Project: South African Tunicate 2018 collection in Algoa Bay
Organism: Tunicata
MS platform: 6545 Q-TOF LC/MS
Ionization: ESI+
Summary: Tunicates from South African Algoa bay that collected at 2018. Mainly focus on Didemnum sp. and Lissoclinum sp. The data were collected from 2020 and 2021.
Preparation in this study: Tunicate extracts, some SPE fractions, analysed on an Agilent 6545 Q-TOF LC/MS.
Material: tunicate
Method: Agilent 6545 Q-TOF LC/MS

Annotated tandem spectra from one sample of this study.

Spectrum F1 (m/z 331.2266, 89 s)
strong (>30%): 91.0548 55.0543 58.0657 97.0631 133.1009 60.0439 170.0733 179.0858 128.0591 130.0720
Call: The ion is C21H31O3+.
Assigned peaks: 55.0543 C4H7+; 91.0548 C7H7+; 133.1009 C10H13+; 170.0733 C12H10O+•; 179.0858 C14H11+

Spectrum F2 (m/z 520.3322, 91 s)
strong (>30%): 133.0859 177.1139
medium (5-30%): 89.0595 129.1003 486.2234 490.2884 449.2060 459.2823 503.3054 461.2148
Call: The ion is C22H50NO12+. Likely class: Organooxygen compounds.
Assigned peaks: 89.0595 C4H9O2+; 133.0859 C6H13O3+; 177.1139 C11H15NO+•; 459.2823 C20H43O11+ (loss of C2H7NO); 503.3054 C22H47O12+ (loss of NH3)

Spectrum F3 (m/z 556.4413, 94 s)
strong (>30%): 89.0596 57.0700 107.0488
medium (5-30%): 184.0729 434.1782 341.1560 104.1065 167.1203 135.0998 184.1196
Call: The ion is C28H62NO9+.
Assigned peaks: 57.0700 C4H9+; 89.0596 C4H9O2+; 107.0488 C7H7O+; 184.0729 C9H12O4+•

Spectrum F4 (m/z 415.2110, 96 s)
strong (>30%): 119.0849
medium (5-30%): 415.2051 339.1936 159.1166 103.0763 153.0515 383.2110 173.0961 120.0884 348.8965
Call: The ion is C24H31O6+.
Ranked candidates for C24H30O6 [M+H]+: Austinoneol, C=C1C2(C)CC3=C(C)C4(C=CC(=O)OC4(C)C)CCC3(C)C1(C(=O)OC)C(=O)C2O, p=14%; something else, p=86%
Assigned peaks: 103.0763 C5H11O2+; 119.0849 C9H11+; 159.1166 C12H15+; 173.0961 C12H13O+; 339.1936 C22H27O3+ (loss of C2H4O3)

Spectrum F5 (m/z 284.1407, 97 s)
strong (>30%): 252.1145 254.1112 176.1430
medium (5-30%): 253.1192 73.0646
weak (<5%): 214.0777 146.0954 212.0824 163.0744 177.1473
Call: Neutral formula C15H22ClNO2 ([M+H]+); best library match Metolachlor, SMILES c1(C)cccc(CC)c1N(C(=O)CCl)C(C)COC. (Benzene and substituted derivatives).
Assigned peaks: 176.1430 C12H18N+; 212.0824 C11H15ClNO+ (*N(C(=O)CCl)c1c(C)cccc1CC); 252.1145 C14H19ClNO+ (loss of CH4O)

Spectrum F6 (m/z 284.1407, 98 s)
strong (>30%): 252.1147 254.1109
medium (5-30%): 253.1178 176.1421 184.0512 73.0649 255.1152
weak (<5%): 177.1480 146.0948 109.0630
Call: C15H22ClNO2, seen as [M+H]+. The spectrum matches Metolachlor, CCc1cccc(C)c1N(C(=O)CCl)C(C)COC (MSI level 2). Belongs to Benzene and substituted derivatives.
Assigned peaks: 252.1147 C14H19ClNO+ (loss of CH4O)

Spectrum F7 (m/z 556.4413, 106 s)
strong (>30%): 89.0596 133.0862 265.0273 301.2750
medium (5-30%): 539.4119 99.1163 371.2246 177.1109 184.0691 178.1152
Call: Likely formula C28H58O9 ([M+NH4]+, ion C28H62NO9+). Likely class: Organooxygen compounds.
Ranked candidates for C28H58O9 [M+NH4]+: Octaethylene glycol monododecyl ether, CCCCCCCCCCCCOCCOCCOCCOCCOCCOCCOCCOCCO, p=50%; something else, p=50%
Assigned peaks: 89.0596 C4H9O2+; 99.1163 C7H15+; 133.0862 C6H13O3+; 301.2750 C18H37O3+

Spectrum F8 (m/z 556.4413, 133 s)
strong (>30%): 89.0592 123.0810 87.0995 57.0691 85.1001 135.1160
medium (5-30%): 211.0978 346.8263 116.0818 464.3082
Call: Likely formula C28H58O9 ([M+NH4]+, ion C28H62NO9+).
Ranked candidates for C28H58O9 [M+NH4]+: Octaethylene glycol monododecyl ether, CCCCCCCCCCCCOCCOCCOCCOCCOCCOCCOCCOCCO, p=45%; CCCCCCOCCOCCOCCOCCOCCOCCOCCOCCOCCCCCC, p=8%; CC(C)(C)CCOCCOCCOCCOCCOCCOCCOCCOCCOCCC(C)(C)C, p=5%; something else, p=42%
Assigned peaks: 57.0691 C4H9+; 89.0592 C4H9O2+; 123.0810 C8H11O+; 135.1160 C10H15+

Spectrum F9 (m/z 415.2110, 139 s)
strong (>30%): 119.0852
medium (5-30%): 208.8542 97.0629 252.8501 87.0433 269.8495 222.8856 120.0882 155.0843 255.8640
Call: The ion is C24H31O6+.
Ranked candidates: Schizandrin, COc1cc2c(c(OC)c1OC)-c1c(cc(OC)c(OC)c1OC)CC(C)(O)C(C)C2 as [M+H-H2O]+, p=30%; Dimethyldibenzylidene sorbitol, Cc1ccc(C2OC3COC(c4ccc(C)c(C)c4)OC3C(C(O)CO)O2)cc1C as [M+H]+, p=10%; something else, p=60%
Assigned peaks: 87.0433 C4H7O2+; 119.0852 C9H11+

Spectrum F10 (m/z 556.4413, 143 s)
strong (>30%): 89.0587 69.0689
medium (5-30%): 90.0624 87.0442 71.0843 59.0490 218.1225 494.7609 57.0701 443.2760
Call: Likely formula C28H58O9 ([M+NH4]+, ion C28H62NO9+). Likely class: Organooxygen compounds.
Ranked candidates for C28H58O9 [M+NH4]+: Octaethylene glycol monododecyl ether, CCCCCCCCCCCCOCCOCCOCCOCCOCCOCCOCCOCCO, p=45%; CCCCCCOCCOCCOCCOCCOCCOCCOCCOCCOCCCCCC, p=6%; CCCCCCCOCCOCCOCCOCCOCCOCCOCCOCCOCCCCC, p=4%; something else, p=45%
Assigned peaks: 57.0701 C4H9+; 59.0490 C3H7O+; 69.0689 C5H9+; 87.0442 C4H7O2+; 89.0587 C4H9O2+

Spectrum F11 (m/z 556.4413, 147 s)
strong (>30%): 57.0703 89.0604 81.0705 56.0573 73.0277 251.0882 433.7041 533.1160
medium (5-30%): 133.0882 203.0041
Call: The ion is C28H62NO9+. Likely class: Organooxygen compounds.
Assigned peaks: 57.0703 C4H9+; 73.0277 C3H5O2+; 81.0705 C6H9+; 89.0604 C4H9O2+

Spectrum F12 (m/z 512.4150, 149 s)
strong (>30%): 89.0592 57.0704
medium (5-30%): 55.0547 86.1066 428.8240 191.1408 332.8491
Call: Likely formula C26H54O8 ([M+NH4]+, ion C26H58NO8+).
Ranked candidates for C26H54O8 [M+NH4]+: Dodecylheptaglycol, CCCCCCCCCCCCOCCOCCOCCOCCOCCOCCOCCO, p=53%; something else, p=47%
Assigned peaks: 55.0547 C4H7+; 57.0704 C4H9+; 89.0592 C4H9O2+

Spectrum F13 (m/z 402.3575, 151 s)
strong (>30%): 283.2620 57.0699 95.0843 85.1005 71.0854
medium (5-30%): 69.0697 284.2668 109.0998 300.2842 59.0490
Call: The ion is C23H48NO4+.
Assigned peaks: 57.0699 C4H9+; 59.0490 C3H7O+; 69.0697 C5H9+; 71.0854 C5H11+; 85.1005 C6H13+; 283.2620 C18H35O2+

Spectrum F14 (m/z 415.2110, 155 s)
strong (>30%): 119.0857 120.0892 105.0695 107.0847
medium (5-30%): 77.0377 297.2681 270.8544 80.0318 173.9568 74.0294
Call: The ion is C24H31O6+.
Assigned peaks: 77.0377 C6H5+; 105.0695 C8H9+; 107.0847 C8H11+; 119.0857 C9H11+

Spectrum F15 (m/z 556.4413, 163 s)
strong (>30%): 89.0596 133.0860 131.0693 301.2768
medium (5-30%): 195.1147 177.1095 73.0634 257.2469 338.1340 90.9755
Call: The ion is C28H62NO9+. Likely class: Organooxygen compounds.
Assigned peaks: 89.0596 C4H9O2+; 131.0693 C6H11O3+; 133.0860 C6H13O3+; 257.2469 C16H33O2+; 301.2768 C21H35N+•

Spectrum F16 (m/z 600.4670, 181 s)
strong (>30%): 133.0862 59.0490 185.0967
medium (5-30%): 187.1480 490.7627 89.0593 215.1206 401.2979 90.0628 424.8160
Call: Polidocanol, CCCCCCCCCCCCOCCOCCOCCOCCOCCOCCOCCOCCOCCO or a close isomer (C30H62O10, [M+NH4]+). Likely class: Organooxygen compounds.
Ranked candidates for C30H62O10 [M+NH4]+: Polidocanol, CCCCCCCCCCCCOCCOCCOCCOCCOCCOCCOCCOCCOCCO, p=44%; CCCCCCCCOCCOCCOCCOCCOCCOCCOCCOCCOCCOCCCC, p=4%; CCCCCCOCCOCCOCCOCCOCCOCCOCCOCCOCCOCCCCCC, p=4%; CCCCCCCOCCOCCOCCOCCOCCOCCOCCOCCOCCOCCCCC, p=4%; something else, p=44%
Assigned peaks: 59.0490 C3H7O+; 89.0593 C4H9O2+; 133.0862 C6H13O3+; 185.0967 C13H13O+; 187.1480 C14H19+

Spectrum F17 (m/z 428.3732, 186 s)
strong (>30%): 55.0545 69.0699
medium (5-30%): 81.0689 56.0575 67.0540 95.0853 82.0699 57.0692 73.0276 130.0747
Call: The ion is C25H50NO4+.
Assigned peaks: 55.0545 C4H7+; 57.0692 C4H9+; 67.0540 C5H7+; 69.0699 C5H9+; 73.0276 C3H5O2+; 81.0689 C6H9+; 95.0853 C7H11+

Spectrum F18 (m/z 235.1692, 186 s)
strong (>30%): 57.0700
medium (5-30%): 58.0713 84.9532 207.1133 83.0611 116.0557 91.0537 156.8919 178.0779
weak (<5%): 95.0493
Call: Likely formula C15H22O2 ([M+H]+, ion C15H23O2+).
Ranked candidates for C15H22O2 [M+H]+: 3,5-Ditert-butyl-4-hydroxybenzaldehyde, CC(C)(C)c1cc(C=O)cc(C(C)(C)C)c1O, p=47%; 3,5-Di-tert-butylsalicylaldehyde, CC(C)(C)c1cc(C=O)c(O)c(C(C)(C)C)c1, p=22%; something else, p=31%
Assigned peaks: 57.0700 C4H9+; 91.0537 C7H7+; 95.0493 C6H7O+

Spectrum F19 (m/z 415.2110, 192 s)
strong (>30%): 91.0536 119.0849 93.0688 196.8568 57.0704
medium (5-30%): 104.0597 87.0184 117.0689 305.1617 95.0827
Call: The ion is C24H31O6+.
Ranked candidates for C24H32O7 [M+H-H2O]+: Schizandrin, COc1cc2c(c(OC)c1OC)-c1c(cc(OC)c(OC)c1OC)CC(C)(O)C(C)C2, p=44%; something else, p=56%
Assigned peaks: 57.0704 C4H9+; 91.0536 C7H7+; 117.0689 C9H9+; 119.0849 C9H11+

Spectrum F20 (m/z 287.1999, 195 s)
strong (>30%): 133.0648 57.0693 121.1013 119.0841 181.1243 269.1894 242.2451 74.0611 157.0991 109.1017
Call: The ion is C19H27O2+.
Assigned peaks: 57.0693 C4H9+; 109.1017 C8H13+; 121.1013 C9H13+; 133.0648 C9H9O+; 269.1894 C19H25O+ (loss of H2O)

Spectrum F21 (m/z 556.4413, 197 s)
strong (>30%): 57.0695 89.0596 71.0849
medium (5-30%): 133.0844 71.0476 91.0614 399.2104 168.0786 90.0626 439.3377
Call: Likely formula C28H58O9 ([M+NH4]+, ion C28H62NO9+). Likely class: Organooxygen compounds.
Ranked candidates for C28H58O9 [M+NH4]+: Octaethylene glycol monododecyl ether, CCCCCCCCCCCCOCCOCCOCCOCCOCCOCCOCCOCCO, p=45%; CCCCCCCCOCCOCCOCCOCCOCCOCCOCCOCCOCCCC, p=5%; CCCCCCOCCOCCOCCOCCOCCOCCOCCOCCOCCCCCC, p=4%; something else, p=46%
Assigned peaks: 57.0695 C4H9+; 71.0849 C5H11+; 89.0596 C4H9O2+; 168.0786 C9H12O3+•

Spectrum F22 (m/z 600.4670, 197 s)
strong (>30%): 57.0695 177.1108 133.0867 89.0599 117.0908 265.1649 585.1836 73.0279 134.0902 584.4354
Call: The ion is C30H66NO10+.
Assigned peaks: 57.0695 C4H9+; 73.0279 C3H5O2+; 89.0599 C4H9O2+; 117.0908 C6H13O2+; 133.0867 C6H13O3+; 265.1649 C12H25O6+; 584.4354 C29H62NO10+ (loss of CH4)

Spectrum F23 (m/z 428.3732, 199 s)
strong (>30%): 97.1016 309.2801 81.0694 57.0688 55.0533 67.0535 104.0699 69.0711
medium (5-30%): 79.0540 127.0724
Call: The ion is C25H50NO4+.
Assigned peaks: 55.0533 C4H7+; 67.0535 C5H7+; 79.0540 C6H7+; 81.0694 C6H9+; 97.1016 C7H13+; 104.0699 C4H10NO2+; 309.2801 C20H37O2+

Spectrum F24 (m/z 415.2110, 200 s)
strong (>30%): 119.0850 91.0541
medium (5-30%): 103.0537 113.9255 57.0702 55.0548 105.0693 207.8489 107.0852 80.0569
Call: The ion is C24H31O6+.
Ranked candidates for C24H32O7 [M+H-H2O]+: Schizandrin, COc1cc2c(c(OC)c1OC)-c1c(cc(OC)c(OC)c1OC)CC(C)(O)C(C)C2, p=44%; something else, p=56%
Assigned peaks: 55.0548 C4H7+; 57.0702 C4H9+; 91.0541 C7H7+; 103.0537 C8H7+; 105.0693 C8H9+; 107.0852 C8H11+; 119.0850 C9H11+

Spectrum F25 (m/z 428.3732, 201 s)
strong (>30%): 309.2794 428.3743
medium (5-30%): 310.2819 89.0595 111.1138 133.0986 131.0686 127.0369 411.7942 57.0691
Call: The ion is C25H50NO4+.
Assigned peaks: 57.0691 C4H9+; 309.2794 C20H37O2+; 428.3743 C25H50NO4+ precursor

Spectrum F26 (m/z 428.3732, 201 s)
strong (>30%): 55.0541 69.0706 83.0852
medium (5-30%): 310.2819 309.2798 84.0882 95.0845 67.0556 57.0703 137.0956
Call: The ion is C25H50NO4+.
Assigned peaks: 55.0541 C4H7+; 57.0703 C4H9+; 69.0706 C5H9+; 83.0852 C6H11+; 95.0845 C7H11+; 137.0956 C9H13O+; 309.2798 C20H37O2+

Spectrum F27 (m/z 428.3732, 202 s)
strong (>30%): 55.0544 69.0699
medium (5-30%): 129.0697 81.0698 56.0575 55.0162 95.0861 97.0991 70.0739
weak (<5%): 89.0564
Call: The ion is C25H50NO4+.
Assigned peaks: 55.0544 C4H7+; 69.0699 C5H9+; 81.0698 C6H9+; 95.0861 C7H11+; 129.0697 C10H9+

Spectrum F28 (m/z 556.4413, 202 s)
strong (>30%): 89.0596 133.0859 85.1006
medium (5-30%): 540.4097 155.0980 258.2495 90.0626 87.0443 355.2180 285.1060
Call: The ion is C28H62NO9+. Likely class: Organooxygen compounds.
Assigned peaks: 85.1006 C6H13+; 87.0443 C4H7O2+; 89.0596 C4H9O2+; 133.0859 C6H13O3+; 540.4097 C27H58NO9+ (loss of CH4)

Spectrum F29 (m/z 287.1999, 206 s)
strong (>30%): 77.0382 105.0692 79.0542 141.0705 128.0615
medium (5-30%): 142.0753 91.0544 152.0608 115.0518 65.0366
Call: The ion is C19H27O2+. Likely class: Steroids and steroid derivatives.
Ranked candidates for C19H26O2 [M+H]+: 4-Androstene-3,17-dione, CC12CCC3C(CCC4=CC(=O)CCC43C)C1CCC2=O, p=24%; CC1CCC2C3CCC4=CC(=O)C=CC4(O)C3CCC12C, p=16%; something else, p=60%
Assigned peaks: 77.0382 C6H5+; 79.0542 C6H7+; 91.0544 C7H7+; 105.0692 C8H9+; 128.0615 C10H8+•; 141.0705 C11H9+

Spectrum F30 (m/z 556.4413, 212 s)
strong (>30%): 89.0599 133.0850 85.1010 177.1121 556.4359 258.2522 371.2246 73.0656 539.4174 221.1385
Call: Likely formula C28H58O9 ([M+NH4]+, ion C28H62NO9+). Likely class: Organooxygen compounds.
Ranked candidates for C28H58O9 [M+NH4]+: Octaethylene glycol monododecyl ether, CCCCCCCCCCCCOCCOCCOCCOCCOCCOCCOCCOCCO, p=50%; CCCCCCOCCOCCOCCOCCOCCOCCOCCOCCOCCCCCC, p=3%; something else, p=47%
Assigned peaks: 73.0656 C4H9O+; 85.1010 C6H13+; 89.0599 C4H9O2+; 133.0850 C6H13O3+; 177.1121 C8H17O4+; 221.1385 C10H21O5+; 539.4174 C28H59O9+ (loss of NH3); 556.4359 C28H62NO9+ precursor

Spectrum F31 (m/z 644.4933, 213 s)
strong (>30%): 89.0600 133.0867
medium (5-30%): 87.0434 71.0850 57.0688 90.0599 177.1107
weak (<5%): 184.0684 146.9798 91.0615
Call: Likely formula C32H66O11 ([M+NH4]+, ion C32H70NO11+). Likely class: Organooxygen compounds.
Ranked candidates for C32H66O11 [M+NH4]+: CCCCCCCCCCCCOCCOCCOCCOCCOCCOCCOCCOCCOCCOCCO, p=52%; something else, p=48%
Assigned peaks: 71.0850 C5H11+; 87.0434 C4H7O2+; 89.0600 C4H9O2+; 133.0867 C6H13O3+

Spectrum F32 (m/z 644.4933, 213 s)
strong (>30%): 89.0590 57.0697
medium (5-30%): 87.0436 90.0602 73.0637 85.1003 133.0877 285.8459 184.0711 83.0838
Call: Likely formula C32H66O11 ([M+NH4]+, ion C32H70NO11+).
Ranked candidates for C32H66O11 [M+NH4]+: CCCCCCCCCCCCOCCOCCOCCOCCOCCOCCOCCOCCOCCOCCO, p=52%; something else, p=48%
Assigned peaks: 57.0697 C4H9+; 85.1003 C6H13+; 87.0436 C4H7O2+; 89.0590 C4H9O2+

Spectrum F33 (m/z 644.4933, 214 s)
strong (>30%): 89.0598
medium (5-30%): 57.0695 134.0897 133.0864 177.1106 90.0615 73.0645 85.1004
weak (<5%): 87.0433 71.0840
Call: Likely formula C32H66O11 ([M+NH4]+, ion C32H70NO11+). Likely class: Organooxygen compounds.
Ranked candidates for C32H66O11 [M+NH4]+: CCCCCCCCCCCCOCCOCCOCCOCCOCCOCCOCCOCCOCCOCCO, p=53%; something else, p=47%
Assigned peaks: 57.0695 C4H9+; 73.0645 C4H9O+; 85.1004 C6H13+; 89.0598 C4H9O2+; 133.0864 C6H13O3+

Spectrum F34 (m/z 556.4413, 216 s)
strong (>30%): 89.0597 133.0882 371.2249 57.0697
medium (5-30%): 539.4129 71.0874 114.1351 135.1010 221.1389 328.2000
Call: The ion is C28H62NO9+. Likely class: Organooxygen compounds.
Assigned peaks: 57.0697 C4H9+; 89.0597 C4H9O2+; 135.1010 C6H15O3+; 221.1389 C10H21O5+; 539.4129 C28H59O9+ (loss of NH3)

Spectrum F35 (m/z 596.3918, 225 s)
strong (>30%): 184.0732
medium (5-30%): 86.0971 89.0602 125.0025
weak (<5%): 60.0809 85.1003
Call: The ion is C29H59NO9P+. Likely class: Glycerophospholipids.
Assigned peaks: 60.0809 C3H10N+; 86.0971 C5H12N+; 89.0602 C4H9O2+; 184.0732 C5H15NO4P+

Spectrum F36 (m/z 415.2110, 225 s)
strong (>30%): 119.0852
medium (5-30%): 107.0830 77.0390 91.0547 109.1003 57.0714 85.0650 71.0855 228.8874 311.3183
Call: The ion is C24H31O6+.
Assigned peaks: 71.0855 C5H11+; 77.0390 C6H5+; 85.0650 C5H9O+; 91.0547 C7H7+; 109.1003 C8H13+; 119.0852 C9H11+

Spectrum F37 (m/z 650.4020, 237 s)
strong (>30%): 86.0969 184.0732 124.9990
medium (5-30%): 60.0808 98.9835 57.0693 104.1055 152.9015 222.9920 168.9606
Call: Lipid PC 24:2;O2 (C32H61NO10P, [M]+); chains and positions are not fixed.
Assigned peaks: 57.0693 C4H9+; 60.0808 C3H10N+; 86.0969 C5H12N+; 98.9835 H4O4P+; 124.9990 C2H6O4P+; 184.0732 C5H15NO4P+

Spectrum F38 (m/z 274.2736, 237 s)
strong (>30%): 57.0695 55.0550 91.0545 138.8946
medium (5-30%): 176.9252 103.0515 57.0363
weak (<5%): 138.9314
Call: The ion is C16H36NO2+.
Assigned peaks: 55.0550 C4H7+; 57.0695 C4H9+
